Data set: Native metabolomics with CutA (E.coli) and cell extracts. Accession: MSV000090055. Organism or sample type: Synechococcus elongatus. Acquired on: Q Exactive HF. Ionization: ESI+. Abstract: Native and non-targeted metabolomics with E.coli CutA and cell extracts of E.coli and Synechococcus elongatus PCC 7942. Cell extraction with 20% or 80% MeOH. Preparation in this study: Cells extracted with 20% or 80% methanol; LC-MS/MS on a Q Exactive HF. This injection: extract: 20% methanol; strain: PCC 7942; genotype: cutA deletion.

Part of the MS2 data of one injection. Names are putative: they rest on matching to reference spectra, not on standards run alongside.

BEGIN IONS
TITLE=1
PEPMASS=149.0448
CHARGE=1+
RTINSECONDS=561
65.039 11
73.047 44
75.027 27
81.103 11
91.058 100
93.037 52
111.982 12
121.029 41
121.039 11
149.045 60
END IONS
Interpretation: No annotation.

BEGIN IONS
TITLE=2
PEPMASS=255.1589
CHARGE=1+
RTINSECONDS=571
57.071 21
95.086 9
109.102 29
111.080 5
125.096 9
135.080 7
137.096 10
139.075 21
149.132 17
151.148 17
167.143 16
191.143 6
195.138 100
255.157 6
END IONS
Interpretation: Ion formula C14H23O4+; adduct and structure open. Estimated probability 0.99.
Peak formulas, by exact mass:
- 57.071 C4H9+ (C10H14O4 lost)
- 95.086 C7H11+ (C7H12O4 lost)
- 109.102 C8H13+ (C6H10O4 lost)
- 111.080 C7H11O+ (C7H12O3 lost)
- 125.096 C8H13O+ (C6H10O3 lost)
- 135.080 C9H11O+ (C5H12O3 lost)
- 137.096 C9H13O+ (C5H10O3 lost)
- 139.075 C8H11O2+ (C6H12O2 lost)
- 149.132 C11H17+ (C3H6O4 lost)
- 151.148 C11H19+ (C3H4O4 lost)
- 167.143 C11H19O+ (C3H4O3 lost)
- 191.143 C13H19O+ (CH2O2 + H2O lost)
- 195.138 C12H19O2+ (C2H4O2 lost)
- 255.157 C14H23O4+ precursor

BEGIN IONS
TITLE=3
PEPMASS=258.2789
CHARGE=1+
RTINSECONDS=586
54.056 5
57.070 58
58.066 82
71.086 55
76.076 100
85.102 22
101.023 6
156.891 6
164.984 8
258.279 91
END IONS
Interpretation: C16H36NO+; most likely C16H35NO as [M+H]+. No structure assigned. Estimated probability 0.99.
Peak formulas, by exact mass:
- 57.070 C4H9+
- 58.066 C3H8N+
- 71.086 C5H11+ (C11H25NO lost)
- 76.076 C3H10NO+ (C13H26 lost)
- 85.102 C6H13+ (C10H23NO lost)
- 258.279 C16H36NO+ precursor

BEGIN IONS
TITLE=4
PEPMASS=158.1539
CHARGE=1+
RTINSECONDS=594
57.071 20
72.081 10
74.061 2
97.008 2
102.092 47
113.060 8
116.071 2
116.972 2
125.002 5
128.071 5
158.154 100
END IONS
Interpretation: C9H20NO+; most likely C9H19NO as [M+H]+. No structure assigned. Estimated probability 0.91.
Peak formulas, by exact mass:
- 57.071 C4H9+ (C5H11NO lost)
- 72.081 C4H10N+ (C5H10O lost)
- 74.061 C3H8NO+ (C6H12 lost)
- 102.092 C5H12NO+ (C4H8 lost)
- 158.154 C9H20NO+ precursor

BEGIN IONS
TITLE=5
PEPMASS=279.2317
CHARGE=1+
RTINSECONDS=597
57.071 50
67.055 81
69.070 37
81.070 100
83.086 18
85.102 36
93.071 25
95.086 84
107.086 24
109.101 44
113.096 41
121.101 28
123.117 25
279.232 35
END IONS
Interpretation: Ion formula C18H31O2+; adduct and structure open. Likely class: Fatty Acyls. Estimated probability 1.00.
Peak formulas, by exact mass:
- 57.071 C4H9+
- 67.055 C5H7+
- 69.070 C5H9+
- 81.070 C6H9+ (C12H22O2 lost)
- 83.086 C6H11+ (C12H20O2 lost)
- 85.102 C6H13+ (C12H18O2 lost)
- 93.071 C7H9+ (C11H22O2 lost)
- 95.086 C7H11+ (C11H20O2 lost)
- 107.086 C8H11+ (C10H20O2 lost)
- 109.101 C8H13+ (C10H18O2 lost)
- 113.096 C7H13O+ (C11H18O lost)
- 121.101 C9H13+ (C9H18O2 lost)
- 123.117 C9H15+ (C9H16O2 lost)
- 279.232 C18H31O2+ precursor

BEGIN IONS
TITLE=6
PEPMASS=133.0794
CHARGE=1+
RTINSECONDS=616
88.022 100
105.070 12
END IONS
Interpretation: C5H13N2S+; most likely C5H12N2S as [M+H]+. No structure assigned. Estimated probability 0.98.
Structure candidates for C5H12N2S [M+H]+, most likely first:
- Tetramethylthiourea, CN(C)C(=S)N(C)C 0.41
- N,N'-Diethylthiourea, CCNC(=S)NCC 0.31
- 3-ethyl-1,1-dimethylthiourea, CCNC(=S)N(C)C 0.09
- something else 0.19
Peak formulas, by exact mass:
- 88.022 C3H6NS+ (C2H7N lost)

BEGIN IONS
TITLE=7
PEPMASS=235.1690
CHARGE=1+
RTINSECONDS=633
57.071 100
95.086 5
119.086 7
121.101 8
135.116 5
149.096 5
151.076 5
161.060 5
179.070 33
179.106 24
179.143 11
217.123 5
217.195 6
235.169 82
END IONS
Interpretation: C15H23O2+; most likely C15H22O2 as [M+H]+. No structure assigned. Estimated probability 0.93.
Peak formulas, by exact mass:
- 57.071 C4H9+ (C11H14O2 lost)
- 95.086 C7H11+ (C8H12O2 lost)
- 119.086 C9H11+ (C6H12O2 lost)
- 121.101 C9H13+ (C6H10O2 lost)
- 135.116 C10H15+ (C5H8O2 lost)
- 149.096 C10H13O+ (C5H10O lost)
- 151.076 C9H11O2+ (C6H12 lost)
- 179.106 C11H15O2+ (C4H8 lost)
- 179.143 C12H19O+ (C3H4O lost)
- 235.169 C15H23O2+ precursor

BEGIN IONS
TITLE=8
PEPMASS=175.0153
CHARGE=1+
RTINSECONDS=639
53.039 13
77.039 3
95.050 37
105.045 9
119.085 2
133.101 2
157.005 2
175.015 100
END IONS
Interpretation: [M+H]+ of Phenylphosphoric acid (C6H7O4P); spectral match. O=P(O)(O)Oc1ccccc1. (Organic phosphoric acids and derivatives).
Peak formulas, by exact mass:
- 53.039 C4H5+ (C2H3O4P lost)
- 77.039 C6H5+ phenyl
- 95.050 C6H7O+ (piece *Oc1ccccc1)
- 157.005 C6H6O3P+ (H2O lost)
- 175.015 C6H8O4P+ precursor

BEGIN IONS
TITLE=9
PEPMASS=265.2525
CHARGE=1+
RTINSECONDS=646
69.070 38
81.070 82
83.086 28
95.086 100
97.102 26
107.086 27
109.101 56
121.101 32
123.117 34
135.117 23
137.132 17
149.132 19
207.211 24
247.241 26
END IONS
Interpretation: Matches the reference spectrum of FA 18:1: C18H34O2, ion [M+H-H2O]+. Belongs to fatty acid.
Peak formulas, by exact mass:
- 69.070 C5H9+ (C13H24O lost)
- 81.070 C6H9+ (C12H24O lost)
- 83.086 C6H11+ (C12H22O lost)
- 95.086 C7H11+ (C11H22O lost)
- 97.102 C7H13+ (C11H20O lost)
- 107.086 C8H11+ (C10H22O lost)
- 109.101 C8H13+ (C10H20O lost)
- 121.101 C9H13+ (C9H20O lost)
- 123.117 C9H15+ (C9H18O lost)
- 135.117 C10H15+ (C8H18O lost)
- 137.132 C10H17+ (C8H16O lost)
- 149.132 C11H17+ (C7H16O lost)

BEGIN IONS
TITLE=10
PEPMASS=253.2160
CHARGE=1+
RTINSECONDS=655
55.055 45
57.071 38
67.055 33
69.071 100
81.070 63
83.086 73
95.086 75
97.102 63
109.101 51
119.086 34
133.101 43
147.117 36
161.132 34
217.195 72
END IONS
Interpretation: Ion formula C16H29O2+; adduct and structure open. Likely class: Fatty Acyls. Estimated probability 1.00.
Peak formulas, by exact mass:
- 55.055 C4H7+ (C12H22O2 lost)
- 57.071 C4H9+ (C12H20O2 lost)
- 67.055 C5H7+ (C11H22O2 lost)
- 69.071 C5H9+ (C11H20O2 lost)
- 81.070 C6H9+ (C10H20O2 lost)
- 83.086 C6H11+ (C10H18O2 lost)
- 95.086 C7H11+ (C9H18O2 lost)
- 97.102 C7H13+ (C9H16O2 lost)
- 109.101 C8H13+ (C8H16O2 lost)
- 119.086 C9H11+ (C7H18O2 lost)
- 133.101 C10H13+ (C6H16O2 lost)
- 217.195 C16H25+ (2 H2O lost)

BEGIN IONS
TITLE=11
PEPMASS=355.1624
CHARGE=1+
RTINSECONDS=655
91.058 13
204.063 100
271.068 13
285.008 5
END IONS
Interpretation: C18H24N2O4, seen as [M+Na]+; assigned to Isoxaben, CCC(C)(CC)c1cc(NC(=O)c2c(OC)cccc2OC)on1. Estimated probability 0.91.
Structure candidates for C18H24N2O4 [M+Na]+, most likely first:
- Isoxaben, CCC(C)(CC)c1cc(NC(=O)c2c(OC)cccc2OC)on1 0.91
- something else 0.09
Peak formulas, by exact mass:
- 204.063 C9H11NNaO3+ (C9H13NO lost)

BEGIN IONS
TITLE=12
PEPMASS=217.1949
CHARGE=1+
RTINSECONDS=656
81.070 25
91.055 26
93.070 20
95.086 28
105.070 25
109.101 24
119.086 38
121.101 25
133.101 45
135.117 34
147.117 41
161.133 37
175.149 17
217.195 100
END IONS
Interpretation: Ion formula C16H25+; adduct and structure open. Estimated probability 1.00.
Peak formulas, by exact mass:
- 81.070 C6H9+ (C10H16 lost)
- 91.055 C7H7+ (C9H18 lost)
- 93.070 C7H9+ (C9H16 lost)
- 95.086 C7H11+ (C9H14 lost)
- 105.070 C8H9+ (C8H16 lost)
- 109.101 C8H13+ (C8H12 lost)
- 119.086 C9H11+ (C7H14 lost)
- 121.101 C9H13+ (C7H12 lost)
- 133.101 C10H13+ (C6H12 lost)
- 135.117 C10H15+ (C6H10 lost)
- 147.117 C11H15+ (C5H10 lost)
- 161.133 C12H17+ (C4H8 lost)
- 175.149 C13H19+ (C3H6 lost)
- 217.195 C16H25+ precursor
